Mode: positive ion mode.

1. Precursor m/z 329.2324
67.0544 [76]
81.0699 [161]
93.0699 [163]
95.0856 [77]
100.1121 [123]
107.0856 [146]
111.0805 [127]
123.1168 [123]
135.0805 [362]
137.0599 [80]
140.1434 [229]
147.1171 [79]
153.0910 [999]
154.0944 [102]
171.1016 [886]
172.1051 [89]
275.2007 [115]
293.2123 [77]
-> Ion C18H33O5+, likely [M+H]+ of C18H32O5; structure open. (p = 0.84). Observed at 250 s.
Assigned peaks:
m/z 67.0544 C5H7+
m/z 81.0699 C6H9+
m/z 93.0699 C7H9+
m/z 95.0856 C7H11+
m/z 107.0856 C8H11+
m/z 111.0805 C7H11O+
m/z 123.1168 C9H15+
m/z 135.0805 C9H11O+
m/z 137.0599 C8H9O2+
m/z 147.1171 C11H15+
m/z 153.0910 C9H13O2+
m/z 171.1016 C9H15O3+
m/z 275.2007 C18H27O2+ (3 H2O lost)
m/z 293.2123 C18H29O3+ (2 H2O lost)

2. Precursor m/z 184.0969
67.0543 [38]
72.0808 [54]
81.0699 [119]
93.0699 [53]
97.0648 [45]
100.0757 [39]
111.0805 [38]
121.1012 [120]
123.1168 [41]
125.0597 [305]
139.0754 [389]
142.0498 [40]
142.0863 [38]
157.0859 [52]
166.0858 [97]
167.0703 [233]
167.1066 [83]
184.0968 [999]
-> The ion is C9H14NO3+. (p = 1.00). Observed at 250 s.
Assigned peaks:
m/z 67.0543 C5H7+
m/z 72.0808 C4H10N+
m/z 81.0699 C6H9+
m/z 93.0699 C7H9+ (C2H5NO3 lost)
m/z 97.0648 C6H9O+ (C3H5NO2 lost)
m/z 100.0757 C5H10NO+ (C4H4O2 lost)
m/z 111.0805 C7H11O+ (C2H3NO2 lost)
m/z 125.0597 C7H9O2+ (C2H5NO lost)
m/z 139.0754 C8H11O2+ (CH3NO lost)
m/z 142.0498 C6H8NO3+ (C3H6 lost)
m/z 142.0863 C7H12NO2+ (C2H2O lost)
m/z 157.0859 C8H13O3+ (HCN lost)
m/z 166.0858 C9H12NO2+ (H2O lost)
m/z 167.0703 C9H11O3+ (NH3 lost)
m/z 184.0968 C9H14NO3+ precursor

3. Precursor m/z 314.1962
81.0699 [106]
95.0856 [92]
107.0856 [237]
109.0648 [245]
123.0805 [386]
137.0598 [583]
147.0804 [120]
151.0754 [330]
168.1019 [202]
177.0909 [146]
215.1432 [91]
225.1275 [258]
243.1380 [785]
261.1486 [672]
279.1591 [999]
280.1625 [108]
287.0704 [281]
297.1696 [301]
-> The ion is C16H28NO5+. (p = 0.99). Observed at 247 s.
Assigned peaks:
m/z 81.0699 C6H9+
m/z 95.0856 C7H11+
m/z 107.0856 C8H11+
m/z 109.0648 C7H9O+
m/z 123.0805 C8H11O+
m/z 137.0598 C8H9O2+
m/z 147.0804 C10H11O+
m/z 151.0754 C9H11O2+
m/z 168.1019 C9H14NO2+
m/z 215.1432 C15H19O+ (CH9NO4 lost)
m/z 225.1275 C16H17O+ (H11NO4 lost)
m/z 243.1380 C16H19O2+ (H9NO3 lost)
m/z 261.1486 C16H21O3+ (2 H2O + NH3 lost)
m/z 279.1591 C16H23O4+ (H2O + NH3 lost)
m/z 297.1696 C16H25O5+ (NH3 lost)

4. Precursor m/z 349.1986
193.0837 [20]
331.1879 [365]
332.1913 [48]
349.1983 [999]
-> Ion C18H30NaO5+, likely [M+Na]+ of C18H30O5; structure open. (p = 0.99). Observed at 249 s.
Assigned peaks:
m/z 193.0837 C9H14NaO3+
m/z 331.1879 C18H28NaO4+ (H2O lost)
m/z 349.1983 C18H30NaO5+ precursor
Chance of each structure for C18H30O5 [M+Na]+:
0.07 2,3-Dinor-PGE1, CCCCCC(O)C=CC1C(O)CC(=O)C1CCCCC(=O)O
0.07 16-D1c-PhytoP, CCC(O)C=CC1C(=O)CC(O)C1CCCCCCCC(=O)O
0.86 other

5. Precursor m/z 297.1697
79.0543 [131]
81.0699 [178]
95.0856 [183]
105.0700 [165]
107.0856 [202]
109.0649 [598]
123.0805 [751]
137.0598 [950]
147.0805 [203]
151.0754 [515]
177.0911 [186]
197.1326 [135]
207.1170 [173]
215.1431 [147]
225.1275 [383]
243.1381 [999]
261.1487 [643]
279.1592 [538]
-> The ion is C16H25O5+. (p = 1.00). Observed at 248 s.
Assigned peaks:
m/z 79.0543 C6H7+
m/z 81.0699 C6H9+
m/z 95.0856 C7H11+
m/z 105.0700 C8H9+
m/z 107.0856 C8H11+
m/z 109.0649 C7H9O+
m/z 123.0805 C8H11O+
m/z 137.0598 C8H9O2+
m/z 147.0805 C10H11O+
m/z 151.0754 C9H11O2+
m/z 177.0911 C11H13O2+
m/z 197.1326 C15H17+
m/z 207.1170 C16H15+ (H10O5 lost)
m/z 215.1431 C15H19O+ (CH6O4 lost)
m/z 225.1275 C16H17O+ (H8O4 lost)
m/z 243.1381 C16H19O2+ (3 H2O lost)
m/z 261.1487 C16H21O3+ (2 H2O lost)
m/z 279.1592 C16H23O4+ (H2O lost)

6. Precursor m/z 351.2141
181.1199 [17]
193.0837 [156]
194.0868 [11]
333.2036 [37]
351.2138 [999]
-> The ion is C18H32NaO5+. (p = 0.92). Observed at 248 s.
Assigned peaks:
m/z 181.1199 C9H18NaO2+
m/z 193.0837 C9H14NaO3+
m/z 333.2036 C18H30NaO4+ (H2O lost)
m/z 351.2138 C18H32NaO5+ precursor

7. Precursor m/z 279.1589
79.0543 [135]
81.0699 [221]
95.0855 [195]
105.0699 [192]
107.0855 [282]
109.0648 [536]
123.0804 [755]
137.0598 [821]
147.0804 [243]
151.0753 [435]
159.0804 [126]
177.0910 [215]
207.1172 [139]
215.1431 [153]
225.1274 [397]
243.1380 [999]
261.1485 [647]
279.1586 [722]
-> The ion is C16H23O4+. (p = 1.00). Observed at 247 s.
Assigned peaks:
m/z 79.0543 C6H7+
m/z 81.0699 C6H9+
m/z 95.0855 C7H11+
m/z 105.0699 C8H9+
m/z 107.0855 C8H11+
m/z 109.0648 C7H9O+
m/z 123.0804 C8H11O+
m/z 137.0598 C8H9O2+
m/z 147.0804 C10H11O+
m/z 151.0753 C9H11O2+
m/z 159.0804 C11H11O+
m/z 177.0910 C11H13O2+
m/z 207.1172 C16H15+ (H8O4 lost)
m/z 215.1431 C15H19O+ (CH2O2 + H2O lost)
m/z 225.1274 C16H17O+ (3 H2O lost)
m/z 243.1380 C16H19O2+ (2 H2O lost)
m/z 261.1485 C16H21O3+ (H2O lost)
m/z 279.1586 C16H23O4+ precursor

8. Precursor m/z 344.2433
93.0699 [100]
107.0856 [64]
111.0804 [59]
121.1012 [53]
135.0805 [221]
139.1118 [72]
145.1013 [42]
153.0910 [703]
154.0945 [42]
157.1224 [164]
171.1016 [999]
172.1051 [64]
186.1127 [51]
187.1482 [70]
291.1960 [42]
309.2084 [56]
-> Ion C18H34NO5+, likely [M+NH4]+ of C18H30O5; structure open. (p = 0.97). Observed at 251 s.
Assigned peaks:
m/z 93.0699 C7H9+
m/z 107.0856 C8H11+
m/z 111.0804 C7H11O+
m/z 135.0805 C9H11O+
m/z 139.1118 C9H15O+
m/z 145.1013 C11H13+
m/z 153.0910 C9H13O2+
m/z 157.1224 C9H17O2+
m/z 171.1016 C9H15O3+
m/z 186.1127 C9H16NO3+
m/z 187.1482 C14H19+
m/z 291.1960 C18H27O3+ (2 H2O + NH3 lost)

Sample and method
Source: Alternaria
Acquired on: Q Exactive
Run details: method: C18 reverse phase, positive ESI, Q Exactive; extract: ethyl acetate; time: 3 weeks; material: fungal culture extract
Data set: Chemical and Genetic Fungal Diversity
Tags: LCMS, ALTERNARIA
